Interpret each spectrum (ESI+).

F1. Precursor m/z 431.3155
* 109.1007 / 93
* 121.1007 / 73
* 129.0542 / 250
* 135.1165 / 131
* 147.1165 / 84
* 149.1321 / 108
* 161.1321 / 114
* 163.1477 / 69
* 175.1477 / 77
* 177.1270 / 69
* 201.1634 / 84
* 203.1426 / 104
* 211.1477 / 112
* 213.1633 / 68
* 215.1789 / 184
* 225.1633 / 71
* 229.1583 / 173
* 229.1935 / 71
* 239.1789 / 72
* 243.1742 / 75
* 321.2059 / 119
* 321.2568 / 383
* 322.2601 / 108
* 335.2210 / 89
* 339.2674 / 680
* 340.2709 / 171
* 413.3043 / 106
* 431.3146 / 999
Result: The ion is C27H43O4+. Likely class: Steroids and steroid derivatives. Observed at 8.5 min.
Fragment ions: 431.3146 C27H43O4+ precursor; 413.3043 C27H41O3+ loss of H2O; 339.2674 C24H35O+ loss of C3H8O3; 335.2210 C20H31O4+ loss of C7H12; 321.2568 C24H33+ loss of C3H10O4; 321.2059 C19H29O4+ loss of C8H14; 243.1742 C17H23O+ loss of C10H20O3; 239.1789 C18H23+ loss of C9H20O4; 229.1935 C17H25+; 229.1583 C16H21O+; 225.1633 C17H21+; 215.1789 C16H23+; 213.1633 C16H21+; 211.1477 C16H19+; 203.1426 C14H19O+; 201.1634 C15H21+; 177.1270 C12H17O+; 175.1477 C13H19+; 163.1477 C12H19+; 161.1321 C12H17+; 149.1321 C11H17+; 147.1165 C11H15+; 135.1165 C10H15+; 129.0542 C6H9O3+; 121.1007 C9H13+; 109.1007 C8H13+

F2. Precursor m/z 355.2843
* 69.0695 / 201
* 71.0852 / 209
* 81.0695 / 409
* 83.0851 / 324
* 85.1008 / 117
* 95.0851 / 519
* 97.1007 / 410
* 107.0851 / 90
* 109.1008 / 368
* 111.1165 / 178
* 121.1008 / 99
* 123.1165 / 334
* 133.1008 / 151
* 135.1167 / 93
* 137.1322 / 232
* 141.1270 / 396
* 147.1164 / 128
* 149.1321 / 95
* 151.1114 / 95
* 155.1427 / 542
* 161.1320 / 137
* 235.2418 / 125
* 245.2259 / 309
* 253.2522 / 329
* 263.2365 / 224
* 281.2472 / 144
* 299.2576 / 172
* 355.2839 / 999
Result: The ion is C21H39O4+. Observed at 8.7 min.
Fragment ions: 355.2839 C21H39O4+ precursor; 299.2576 C18H35O3+ loss of C3H4O; 281.2472 C18H33O2+ loss of C3H6O2; 263.2365 C18H31O+ loss of C3H8O3; 253.2522 C17H33O+ loss of C4H6O3; 245.2259 C18H29+ loss of C3H10O4; 235.2418 C17H31+ loss of C4H8O4; 161.1320 C12H17+ loss of C9H22O4; 155.1427 C10H19O+; 151.1114 C10H15O+; 149.1321 C11H17+; 147.1164 C11H15+; 141.1270 C9H17O+; 137.1322 C10H17+; 135.1167 C10H15+; 133.1008 C10H13+; 123.1165 C9H15+; 121.1008 C9H13+; 111.1165 C8H15+; 109.1008 C8H13+; 107.0851 C8H11+; 97.1007 C7H13+; 95.0851 C7H11+; 85.1008 C6H13+; 83.0851 C6H11+; 81.0695 C6H9+; 71.0852 C5H11+; 69.0695 C5H9+

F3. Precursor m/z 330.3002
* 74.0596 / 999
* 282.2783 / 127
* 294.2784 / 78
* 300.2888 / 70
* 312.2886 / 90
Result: The ion is C19H40NO3+. Observed at 8.8 min.
Fragment ions: 312.2886 C19H38NO2+ loss of H2O; 300.2888 C18H38NO2+ loss of CH2O; 294.2784 C19H36NO+ loss of 2 H2O; 282.2783 C18H36NO+ loss of CH4O2; 74.0596 C3H8NO+

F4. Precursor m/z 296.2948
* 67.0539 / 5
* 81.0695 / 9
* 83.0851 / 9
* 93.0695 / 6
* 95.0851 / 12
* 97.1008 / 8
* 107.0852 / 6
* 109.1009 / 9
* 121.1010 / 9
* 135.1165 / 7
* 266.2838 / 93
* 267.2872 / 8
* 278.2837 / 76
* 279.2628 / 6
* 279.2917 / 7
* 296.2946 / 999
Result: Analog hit: SPB 17:1;O2 | [M+H-H2O]+ | delta +28.0313 | +C2H4. 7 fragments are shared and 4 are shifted. That gives C19H38NO+. Reads as C2H4 more (chain two carbons longer, or two methyls). The scaffold is a hypothesis. Observed at 8.9 min.
Fragment ions: 296.2946 C19H38NO+ precursor; 278.2837 C19H36N+ loss of H2O; 266.2838 C18H36N+ loss of CH2O; 135.1165 C10H15+ loss of C9H23NO; 121.1010 C9H13+ loss of C10H25NO; 109.1009 C8H13+ loss of C11H25NO; 107.0852 C8H11+ loss of C11H27NO; 97.1008 C7H13+ loss of C12H25NO; 95.0851 C7H11+; 93.0695 C7H9+; 83.0851 C6H11+; 81.0695 C6H9+

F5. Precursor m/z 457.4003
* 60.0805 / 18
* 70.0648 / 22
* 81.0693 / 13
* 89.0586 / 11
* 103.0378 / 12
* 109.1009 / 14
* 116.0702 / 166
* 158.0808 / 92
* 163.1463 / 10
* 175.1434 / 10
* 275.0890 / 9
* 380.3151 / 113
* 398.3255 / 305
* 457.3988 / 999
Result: The ion is C26H53N2O4+. Observed at 8.9 min.
Fragment ions: 457.3988 C26H53N2O4+ precursor; 398.3255 C23H44NO4+ loss of C3H9N; 380.3151 C23H42NO3+ loss of C3H11NO; 158.0808 C7H12NO3+; 116.0702 C5H10NO2+; 109.1009 C8H13+; 81.0693 C6H9+; 70.0648 C4H8N+; 60.0805 C3H10N+

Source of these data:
Source given for the study: environmental samples
MS platform: LTQ Orbitrap Elite
Study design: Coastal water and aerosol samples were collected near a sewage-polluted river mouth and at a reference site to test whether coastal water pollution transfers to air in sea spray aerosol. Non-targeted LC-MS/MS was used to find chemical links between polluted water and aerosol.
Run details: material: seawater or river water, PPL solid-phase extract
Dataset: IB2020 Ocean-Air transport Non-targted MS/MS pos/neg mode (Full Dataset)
